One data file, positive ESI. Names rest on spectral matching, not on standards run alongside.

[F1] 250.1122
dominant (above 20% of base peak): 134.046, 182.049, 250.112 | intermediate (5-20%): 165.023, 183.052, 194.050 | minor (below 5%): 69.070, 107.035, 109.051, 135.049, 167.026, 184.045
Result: Ion C11H16N5S+, likely [M+H]+ of C11H15N5S; structure open. Likely class: Imidazopyrimidines. Eluted at 7.2 min.
Peaks: 250.112 C11H16N5S+ precursor; 194.050 C7H8N5S+; 182.049 C6H8N5S+; 165.023 C6H5N4S+; 134.046 C5H4N5+
Candidates for C11H15N5S [M+H]+, with the chance of each: N-(3-methylbut-2-enyl)-2-methylsulfanyl-7H-purin-6-amine, CSc1nc(NCC=C(C)C)c2[nH]cnc2n1 0.34; something else 0.66

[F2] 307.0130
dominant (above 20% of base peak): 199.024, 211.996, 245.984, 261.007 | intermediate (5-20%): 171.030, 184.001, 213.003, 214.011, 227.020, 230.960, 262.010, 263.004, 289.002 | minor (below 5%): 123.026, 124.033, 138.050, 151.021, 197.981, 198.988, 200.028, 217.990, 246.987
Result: Level 2: C11H14O4S3 | [M+H]+ | CSc1c(O)c(SC)c(SC)c(O)c1CC(=O)O. Eluted at 7.4 min.
Peaks: 289.002 C11H13O3S3+; 261.007 C10H13O2S3+; 245.984 C9H10O2S3+•; 230.960 C8H7O2S3+; 227.020 C10H11O2S2+; 213.003 C9H9O2S2+; 211.996 C9H8O2S2+•; 199.024 C9H11OS2+; 171.030 C8H11S2+

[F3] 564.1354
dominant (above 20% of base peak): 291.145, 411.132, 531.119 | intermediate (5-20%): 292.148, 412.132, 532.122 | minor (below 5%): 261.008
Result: Unassigned. Eluted at 7.4 min.

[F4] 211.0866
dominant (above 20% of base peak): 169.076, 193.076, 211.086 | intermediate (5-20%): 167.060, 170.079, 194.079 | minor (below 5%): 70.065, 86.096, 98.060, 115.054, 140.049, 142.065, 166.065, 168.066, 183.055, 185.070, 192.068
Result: Level 2: 1-acetyl beta carboline | C13H10N2O | [M+H]+ | CC(=O)c1nccc2c1[nH]c1ccccc12 No standard was run, so an isomer is possible. Compound class: Alkaloids and derivatives > Harmala alkaloids. Eluted at 7.6 min.
Peaks: 211.086 C13H11N2O+ precursor; 193.076 C13H9N2+; 185.070 C11H9N2O+; 169.076 C11H9N2+; 167.060 C11H7N2+; 166.065 C12H8N+

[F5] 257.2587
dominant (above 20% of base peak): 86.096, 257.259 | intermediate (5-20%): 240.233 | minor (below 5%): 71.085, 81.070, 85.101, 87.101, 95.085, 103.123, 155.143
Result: [M+H]+ of C15H32N2O; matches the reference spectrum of C(C)CCCCCCCC(=O)NCCCCCN. Eluted at 7.7 min.
Peaks: 257.259 C15H33N2O+ precursor; 240.233 C15H30NO+; 155.143 C10H19O+ (*C(=O)CCCCCCCCC); 103.123 C5H15N2+ (*NCCCCCN); 95.085 C7H11+; 86.096 C5H12N+ (*CCCCCN); 85.101 C6H13+ (*CCCCCC); 81.070 C6H9+; 71.085 C5H11+ (*CCCCC)

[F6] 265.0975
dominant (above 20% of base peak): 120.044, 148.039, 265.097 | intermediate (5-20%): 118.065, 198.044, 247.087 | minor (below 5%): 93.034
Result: Ion C16H13N2O2+, likely [M+H]+ of C16H12N2O2; structure open. Eluted at 7.7 min.
Peaks: 265.097 C16H13N2O2+ precursor; 247.087 C16H11N2O+; 148.039 C8H6NO2+; 120.044 C7H6NO+; 118.065 C8H8N+; 93.034 C6H5O+
Candidates for C16H12N2O2 [M+H]+, with the chance of each: O=C1Nc2ccccc2C(=O)N2c3ccccc3CC12 0.45; 2-hydroxy-2-(1H-indol-3-yl)-1H-indol-3-one, O=C1c2ccccc2NC1(O)c1c[nH]c2ccccc12 0.04; something else 0.51

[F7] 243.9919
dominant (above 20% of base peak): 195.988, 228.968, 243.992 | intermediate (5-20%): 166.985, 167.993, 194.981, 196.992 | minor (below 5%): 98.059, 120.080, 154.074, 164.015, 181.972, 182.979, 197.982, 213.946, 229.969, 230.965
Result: Ion C9H10NOS3+, likely [M+H]+ of C9H9NOS3; structure open. Likely class: Benzothiazoles. Eluted at 7.8 min.
Peaks: 243.992 C9H10NOS3+ precursor; 228.968 C8H7NOS3+•; 195.988 C8H6NOS2+; 194.981 C8H5NOS2+•; 167.993 C7H6NS2+; 166.985 C7H5NS2+•; 120.080 C8H10N+
Candidates for C9H9NOS3 [M+H]+, with the chance of each: CSc1c(O)cc2scnc2c1SC (in silico) 0.07; CSc1nc2ccc(O)c(SC)c2s1 (in silico) 0.04; something else 0.89

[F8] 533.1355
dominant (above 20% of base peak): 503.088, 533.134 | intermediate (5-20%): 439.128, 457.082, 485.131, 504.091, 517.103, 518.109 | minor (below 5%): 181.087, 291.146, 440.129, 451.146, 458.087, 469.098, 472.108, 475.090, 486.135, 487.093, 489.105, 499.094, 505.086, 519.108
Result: Not annotated. Eluted at 8.0 min.

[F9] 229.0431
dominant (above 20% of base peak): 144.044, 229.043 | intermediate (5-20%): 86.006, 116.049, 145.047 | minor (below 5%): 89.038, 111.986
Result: Ion C12H9N2OS+, likely [M+H]+ of C12H8N2OS; structure open. Likely class: Indoles and derivatives. Eluted at 8.1 min.
Peaks: 229.043 C12H9N2OS+ precursor; 144.044 C9H6NO+; 116.049 C8H6N+; 86.006 C3H4NS+
Candidates for C12H8N2OS [M+H]+, with the chance of each: Indothiazinone, O=C(c1nccs1)c1c[nH]c2ccccc12 0.30; O=C(c1cncs1)c1c[nH]c2ccccc12 (in silico) 0.06; something else 0.64

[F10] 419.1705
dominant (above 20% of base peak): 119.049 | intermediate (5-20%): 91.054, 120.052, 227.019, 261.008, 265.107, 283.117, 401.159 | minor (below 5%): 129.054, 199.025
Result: Ion C22H27O8+, likely [M+H]+ of C22H26O8; structure open. Eluted at 8.1 min.
Peaks: 401.159 C22H25O7+; 283.117 C14H19O6+; 265.107 C14H17O5+; 119.049 C8H7O+; 91.054 C7H7+

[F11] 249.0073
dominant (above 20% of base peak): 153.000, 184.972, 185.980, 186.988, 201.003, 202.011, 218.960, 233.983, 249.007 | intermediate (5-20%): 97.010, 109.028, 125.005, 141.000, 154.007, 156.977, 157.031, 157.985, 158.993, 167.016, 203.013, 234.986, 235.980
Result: Ion C9H13O2S3+, likely [M+H]+ of C9H12O2S3; structure open. Likely class: Phenols. Eluted at 8.1 min.
Peaks: 249.007 C9H13O2S3+ precursor; 233.983 C8H10O2S3+•; 218.960 C7H7O2S3+; 202.011 C8H10O2S2+•; 201.003 C8H9O2S2+; 186.988 C7H7O2S2+; 185.980 C7H6O2S2+•; 184.972 C7H5O2S2+; 167.016 C8H7O2S+; 158.993 C6H7OS2+; 157.985 C6H6OS2+•; 157.031 C7H9O2S+; 156.977 C6H5OS2+; 154.007 C7H6O2S+•; 153.000 C7H5O2S+; 141.000 C6H5O2S+; 125.005 C6H5OS+; 109.028 C6H5O2+; 97.010 C5H5S+
Candidates for C9H12O2S3 [M+H]+, with the chance of each: CSc1cc(O)c(SC)c(SC)c1O 0.30; CSc1c(O)cc(O)c(SC)c1SC (in silico) 0.05; CSc1cc(O)c(O)c(SC)c1SC (in silico) 0.03; something else 0.62

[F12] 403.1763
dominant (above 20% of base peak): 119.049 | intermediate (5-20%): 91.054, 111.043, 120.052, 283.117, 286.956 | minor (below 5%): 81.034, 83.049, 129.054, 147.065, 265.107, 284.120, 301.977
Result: Ion C22H27O7+, likely [M+H]+ of C22H26O7; structure open. Likely class: Benzene and substituted derivatives. Eluted at 8.5 min.
Peaks: 283.117 C14H19O6+; 119.049 C8H7O+; 111.043 C6H7O2+; 91.054 C7H7+

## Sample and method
Species: Burkholderia
Mass spectrometer: impact
Preparation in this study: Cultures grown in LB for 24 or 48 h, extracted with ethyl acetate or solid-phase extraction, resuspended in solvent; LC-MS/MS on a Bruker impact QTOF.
Sample metadata: medium: LB; genotype: hmgA variant; extract: ethyl acetate; strain: Burkholderia cenocepacia K56-2
Data set: Burkholderia trimethoprim LB
MassIVE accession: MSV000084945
